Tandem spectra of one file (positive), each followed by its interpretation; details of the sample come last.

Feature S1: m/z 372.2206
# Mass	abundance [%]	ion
81.0703	20	C6H9+
93.0701	19	C7H9+
125.0963	19	C8H13O+
219.0543	60
276.2327	38	C18H30NO+
294.2433	100	C18H32NO2+
303.1128	39
321.1225	24
331.1058	27
336.1992	19	C19H30NO2S+
Assignment: Composition C19H34NO4S+; not identified further. Retention time: 4.4 min.

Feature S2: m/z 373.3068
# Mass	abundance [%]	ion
84.0811	100	C5H10N+
101.1078	4	C5H13N2+
129.1025	100	C6H13N2O+
130.0865	47	C6H12NO2+
147.1131	33	C6H15N2O2+
149.0598	5	C9H9O2+
155.0817	6	C7H11N2O2+
337.2852	8	C20H37N2O2+
355.2970	15	C20H39N2O3+
373.3071	74	C20H41N2O4+ precursor
Assignment: Ion C20H41N2O4+, likely [M+H]+ of C20H40N2O4; structure open. Retention time: 4.3 min.
Ranked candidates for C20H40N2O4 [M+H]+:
  3-hydroxytetradecanoyl lysine, CCCCCCCCCCCC(O)CC(=O)NC(CCCCN)C(=O)O (in silico), p=12%
  other, p=88%

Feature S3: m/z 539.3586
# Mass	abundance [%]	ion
81.0703	38	C6H9+
83.0859	50	C6H11+
97.1014	61	C7H13+
107.0859	42	C8H11+
125.0963	100	C8H13O+
139.0756	37	C8H11O2+
153.0914	34	C9H13O2+
189.1126	49	C9H17O4+
227.1273	45	C12H19O4+
277.2167	51	C18H29O2+
Assignment: Tentative composition C30H51O8+. Retention time: 4.4 min.

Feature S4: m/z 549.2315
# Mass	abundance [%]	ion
67.0548	15	C5H7+
81.0703	17	C6H9+
95.0495	40	C6H7O+
117.0701	18	C9H9+
169.1028	21
333.1699	17	C19H25O5+
369.1669	15	C20H26NaO5+
429.1913	27	C24H29O7+
489.2122	51
549.2296	100	C26H38NaO11+ precursor
Assignment: Ion C26H38NaO11+, likely [M+Na]+ of C26H38O11; structure open. Retention time: 4.4 min.

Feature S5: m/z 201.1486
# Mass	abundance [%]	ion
57.0705	32	C4H9+
71.0132	55	C3H3O2+
89.0236	100	C3H5O3+
145.1018	4
Assignment: Composition C11H21O3+; not identified further. Retention time: 4.4 min.

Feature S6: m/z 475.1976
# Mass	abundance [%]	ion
59.0497	35	C3H7O+
105.0337	22	C7H5O+
117.0913	12	C6H13O2+
149.0600	100	C9H9O2+
161.0366	12
163.0755	13	C10H11O2+
193.0862	14	C11H13O3+
355.1649	7
415.1867	13
429.3378	10
Assignment: Composition C25H31O9+; not identified further. This ion alone may not settle the call. Retention time: 4.6 min.

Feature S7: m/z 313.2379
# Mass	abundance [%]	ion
57.0705	46	C4H9+
81.0703	53	C6H9+
85.1015	54	C6H13+
95.0859	53	C7H11+
97.1014	71	C7H13+
107.0494	46	C7H7O+
107.0856	43	C8H11+
113.0962	69	C7H13O+
125.0963	100	C8H13O+
189.1128	64	C9H17O4+
Assignment: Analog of FA 18:2;O; mass difference +15.9949, +O. (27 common, 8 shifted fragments) Ion C18H33O4+, neutral C18H32O4. The link is tentative. Retention time: 4.3 min.

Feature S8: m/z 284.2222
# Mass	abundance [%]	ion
70.0656	3	C4H8N+
95.0857	4	C7H11+
100.1122	4	C6H14N+
112.1125	4	C7H14N+
238.2171	18	C15H28NO+
248.2014	3	C16H26NO+
256.2277	65	C15H30NO2+
266.2121	26	C16H28NO2+
284.2225	100	C16H30NO3+ precursor
Assignment: Composition C16H30NO3+; not identified further. Retention time: 4.6 min.

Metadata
Organism: Homo sapiens
Instrument: Q Exactive
Extract: methanol-water (4:1)
Method: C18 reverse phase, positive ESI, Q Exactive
Treatment: bacteriophage therapy with antibiotics
Clinical group: Staphylococcus aureus device infection
Time: day 22
Material: saliva swab
Dataset: Bacteriophage
Accession: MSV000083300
